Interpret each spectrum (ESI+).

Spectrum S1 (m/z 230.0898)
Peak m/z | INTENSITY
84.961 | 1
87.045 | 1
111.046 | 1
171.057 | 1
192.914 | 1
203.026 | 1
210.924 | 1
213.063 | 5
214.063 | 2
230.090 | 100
The ion is C10H13N3NaO2+. Another ion of the same compound would help confirm this. Elutes at 1.4 min.
Peak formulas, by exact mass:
- m/z 87.045 C4H7O2+
- m/z 111.046 C6H7O2+
- m/z 171.057 C10H7N2O+ (H6NNaO lost)
- m/z 213.063 C10H10N2NaO2+ (NH3 lost)
- m/z 230.090 C10H13N3NaO2+ precursor

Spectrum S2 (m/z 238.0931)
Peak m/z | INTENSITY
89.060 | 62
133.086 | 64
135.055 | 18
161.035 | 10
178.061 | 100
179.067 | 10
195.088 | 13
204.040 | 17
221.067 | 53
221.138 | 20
C9H12N5O3+; most likely C9H11N5O3 as [M+H]+. No structure assigned. Elutes at 1.6 min.
Peak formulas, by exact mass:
- m/z 89.060 C4H9O2+
- m/z 135.055 C7H7N2O+
- m/z 161.035 C8H5N2O2+ (CH7N3O lost)
- m/z 178.061 C8H8N3O2+ (CH4N2O lost)
- m/z 195.088 C8H11N4O2+ (HNCO lost)
- m/z 221.067 C9H9N4O3+ (NH3 lost)

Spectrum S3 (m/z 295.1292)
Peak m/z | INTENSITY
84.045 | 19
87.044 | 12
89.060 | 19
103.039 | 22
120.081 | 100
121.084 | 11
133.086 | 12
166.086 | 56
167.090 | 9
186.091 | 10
Formula C14H18N2O5, ion [M+H]+. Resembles Glutamylphenylalanine (NC(CCC(=O)NC(Cc1ccccc1)C(=O)O)C(=O)O) but not peak for peak; possibly an isomer. Elutes at 1.5 min.
Peak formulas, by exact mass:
- m/z 84.045 C4H6NO+
- m/z 120.081 C8H10N+
- m/z 166.086 C9H12NO2+
- m/z 186.091 C12H12NO+

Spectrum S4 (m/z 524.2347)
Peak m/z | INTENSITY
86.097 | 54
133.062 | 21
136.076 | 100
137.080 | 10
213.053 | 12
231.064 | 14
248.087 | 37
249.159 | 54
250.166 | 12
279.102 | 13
C23H34N5O9+; most likely C23H33N5O9 as [M+H]+. No structure assigned. Elutes at 0.7 min.
Peak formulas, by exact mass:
- m/z 86.097 C5H12N+
- m/z 133.062 C4H9N2O3+
- m/z 136.076 C8H10NO+
- m/z 213.053 C8H9N2O5+
- m/z 248.087 C8H14N3O6+
- m/z 249.159 C14H21N2O2+
- m/z 279.102 C18H15O3+

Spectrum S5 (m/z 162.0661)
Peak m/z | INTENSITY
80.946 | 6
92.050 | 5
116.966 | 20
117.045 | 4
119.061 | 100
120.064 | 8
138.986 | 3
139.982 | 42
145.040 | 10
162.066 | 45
C8H8N3O+; most likely C8H7N3O as [M+H]+. No structure assigned. Elutes at 1.9 min.
Peak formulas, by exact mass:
- m/z 92.050 C6H6N+ (C2H2N2O lost)
- m/z 119.061 C7H7N2+ (HNCO lost)
- m/z 145.040 C8H5N2O+ (NH3 lost)
- m/z 162.066 C8H8N3O+ precursor

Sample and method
Organism or sample type: Homo sapiens
Acquired on: Q Exactive
Study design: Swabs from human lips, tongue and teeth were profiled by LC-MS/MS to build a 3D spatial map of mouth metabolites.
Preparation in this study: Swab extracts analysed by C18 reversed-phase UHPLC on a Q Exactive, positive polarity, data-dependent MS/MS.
Material: mouth swab
Method: C18 RP-UHPLC, Q Exactive, positive mode
Dataset: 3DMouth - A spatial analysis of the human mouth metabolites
